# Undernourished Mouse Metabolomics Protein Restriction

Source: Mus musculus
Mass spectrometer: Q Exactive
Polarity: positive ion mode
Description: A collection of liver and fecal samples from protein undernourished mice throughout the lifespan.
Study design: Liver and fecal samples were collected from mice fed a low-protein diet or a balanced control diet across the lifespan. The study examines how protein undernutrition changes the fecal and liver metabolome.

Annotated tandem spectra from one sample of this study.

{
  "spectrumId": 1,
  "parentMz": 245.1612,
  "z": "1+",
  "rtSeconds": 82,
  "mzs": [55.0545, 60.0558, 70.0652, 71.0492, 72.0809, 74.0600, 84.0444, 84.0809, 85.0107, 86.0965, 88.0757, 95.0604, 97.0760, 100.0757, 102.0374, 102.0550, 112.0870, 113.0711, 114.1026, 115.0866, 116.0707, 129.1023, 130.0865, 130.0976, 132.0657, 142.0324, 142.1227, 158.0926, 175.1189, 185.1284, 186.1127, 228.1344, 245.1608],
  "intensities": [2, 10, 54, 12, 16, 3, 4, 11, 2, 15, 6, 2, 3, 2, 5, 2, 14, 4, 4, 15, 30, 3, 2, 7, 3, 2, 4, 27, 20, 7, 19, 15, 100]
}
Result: Neutral formula C10H20N4O3 ([M+H]+); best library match C4:0 N-Acyl Arginine, SMILES CCCC(=O)NC(CCCN=C(N)N)C(=O)O.
Assigned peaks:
- m/z 70.0652 C4H8N+
- m/z 71.0492 C4H7O+ from *C(=O)CCC
- m/z 72.0809 C4H10N+
- m/z 88.0757 C4H10NO+ from *NC(=O)CCC
- m/z 95.0604 C5H7N2+
- m/z 97.0760 C5H9N2+
- m/z 100.0757 C5H10NO+
- m/z 112.0870 C5H10N3+
- m/z 113.0711 C5H9N2O+
- m/z 114.1026 C5H12N3+
- m/z 115.0866 C5H11N2O+
- m/z 116.0707 C5H10NO2+
- m/z 130.0976 C5H12N3O+
- m/z 142.1227 C8H16NO+
- m/z 158.0926 C6H12N3O2+ from *C(CCCN=C(N)N)C(=O)O
- m/z 175.1189 C6H15N4O2+ from *NC(CCCN=C(N)N)C(=O)O
- m/z 185.1284 C9H17N2O2+
- m/z 186.1127 C9H16NO3+ from *CCCC(NC(=O)CCC)C(=O)O
- m/z 228.1344 C10H18N3O3+
- m/z 245.1608 C10H21N4O3+ precursor

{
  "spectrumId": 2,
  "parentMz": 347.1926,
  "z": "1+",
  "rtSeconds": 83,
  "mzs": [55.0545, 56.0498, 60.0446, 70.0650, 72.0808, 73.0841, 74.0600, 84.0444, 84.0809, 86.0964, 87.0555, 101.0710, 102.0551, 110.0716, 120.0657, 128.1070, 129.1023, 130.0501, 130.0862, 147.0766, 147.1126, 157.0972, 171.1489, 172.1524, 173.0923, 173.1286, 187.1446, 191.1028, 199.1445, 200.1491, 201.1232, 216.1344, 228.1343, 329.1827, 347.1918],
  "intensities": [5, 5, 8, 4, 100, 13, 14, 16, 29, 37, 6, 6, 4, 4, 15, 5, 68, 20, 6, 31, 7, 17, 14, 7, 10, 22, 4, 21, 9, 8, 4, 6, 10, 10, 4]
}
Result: Likely formula C14H26N4O6 ([M+H]+, ion C14H27N4O6+). Likely class: Polypeptides.
Assigned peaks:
- m/z 55.0545 C4H7+
- m/z 56.0498 C3H6N+
- m/z 60.0446 C2H6NO+
- m/z 70.0650 C4H8N+
- m/z 72.0808 C4H10N+
- m/z 74.0600 C3H8NO+
- m/z 84.0444 C4H6NO+
- m/z 84.0809 C5H10N+
- m/z 86.0964 C5H12N+
- m/z 87.0555 C3H7N2O+
- m/z 101.0710 C4H9N2O+
- m/z 120.0657 C4H10NO3+
- m/z 128.1070 C7H14NO+
- m/z 129.1023 C6H13N2O+
- m/z 130.0501 C5H8NO3+
- m/z 130.0862 C6H12NO2+
- m/z 147.0766 C5H11N2O3+
- m/z 147.1126 C6H15N2O2+
- m/z 157.0972 C7H13N2O2+
- m/z 171.1489 C9H19N2O+
- m/z 173.0923 C7H13N2O3+
- m/z 173.1286 C8H17N2O2+
- m/z 187.1446 C9H19N2O2+
- m/z 191.1028 C7H15N2O4+
- m/z 199.1445 C10H19N2O2+
- m/z 201.1232 C9H17N2O3+
- m/z 216.1344 C9H18N3O3+
- m/z 228.1343 C10H18N3O3+
- m/z 329.1827 C14H25N4O5+
- m/z 347.1918 C14H27N4O6+ precursor

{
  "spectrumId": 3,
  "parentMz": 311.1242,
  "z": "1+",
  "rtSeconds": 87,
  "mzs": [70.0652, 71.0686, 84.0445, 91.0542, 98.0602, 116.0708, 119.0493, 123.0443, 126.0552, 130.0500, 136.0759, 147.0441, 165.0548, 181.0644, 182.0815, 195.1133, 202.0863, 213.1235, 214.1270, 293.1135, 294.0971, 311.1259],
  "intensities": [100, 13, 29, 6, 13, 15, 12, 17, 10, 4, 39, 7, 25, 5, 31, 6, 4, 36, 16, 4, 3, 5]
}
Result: Tentative composition C14H19N2O6+.
Assigned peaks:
- m/z 70.0652 C4H8N+
- m/z 84.0445 C4H6NO+
- m/z 91.0542 C7H7+
- m/z 98.0602 C5H8NO+
- m/z 116.0708 C5H10NO2+
- m/z 119.0493 C8H7O+
- m/z 123.0443 C7H7O2+
- m/z 126.0552 C6H8NO2+
- m/z 130.0500 C5H8NO3+
- m/z 136.0759 C8H10NO+
- m/z 147.0441 C9H7O2+
- m/z 165.0548 C9H9O3+
- m/z 181.0644 C13H9O+
- m/z 182.0815 C9H12NO3+
- m/z 195.1133 C10H15N2O2+
- m/z 202.0863 C12H12NO2+
- m/z 213.1235 C10H17N2O3+
- m/z 311.1259 C14H19N2O6+ precursor
